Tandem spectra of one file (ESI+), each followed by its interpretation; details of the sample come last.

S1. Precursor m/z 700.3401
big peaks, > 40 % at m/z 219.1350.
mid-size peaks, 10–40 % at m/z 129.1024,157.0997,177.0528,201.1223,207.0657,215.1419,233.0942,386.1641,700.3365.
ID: Assigned ions: 207.0657 C12H7N4+, 201.1223 C9H17N2O3+, 129.1024 C6H13N2O+. Best formula C38H43F2N7O4 as [M+H]+; not identified further. tR 3.9 min.

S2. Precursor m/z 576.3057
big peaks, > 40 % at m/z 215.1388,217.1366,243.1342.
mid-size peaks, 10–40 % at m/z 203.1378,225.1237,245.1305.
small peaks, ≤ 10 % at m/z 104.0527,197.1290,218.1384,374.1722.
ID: Assigned ions: 243.1342 C11H19N2O4+, 217.1366 C10H21N2OS+, 215.1388 C10H19N2O3+. Ion C25H46N5O8S+, likely [M+H]+ of C25H45N5O8S; structure open. Likely class: Carboxylic acids and derivatives. Estimated probability 0.95. tR 3.6 min.

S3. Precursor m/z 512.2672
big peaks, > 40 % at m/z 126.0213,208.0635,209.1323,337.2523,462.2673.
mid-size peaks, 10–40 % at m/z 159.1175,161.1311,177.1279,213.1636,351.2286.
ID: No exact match. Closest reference: taurohyocholic acid, CC(CCC(=O)NCCS(=O)(=O)O)C1CCC2C3C(O)C(O)C4CC(O)CCC4(C)C3CCC12C ([M+H-H2O]+ 498.2884), shifted by +13.9793 (+O -H2). (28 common, 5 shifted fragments) Ion formula C26H42NO7S+. The scaffold is a hypothesis. tR 4.2 min.

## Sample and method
Organism: Mus musculus
Acquired on: maXis
Preparation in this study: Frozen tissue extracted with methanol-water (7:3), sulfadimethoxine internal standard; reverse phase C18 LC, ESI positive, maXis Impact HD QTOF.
This injection: material: colon; health: healthy; background: antibiotic treated (ampicillin, vancomycin, neomycin, metronidazole); extract: methanol-water (7:3); treatment: gavage of Glycocholic acid; method: C18 reverse phase, ESI positive, maXis Impact HD
Title: Antibiotic Mice All Tissue
Keywords: Antibiotics, Bile Acids, Mice tissue
Accession: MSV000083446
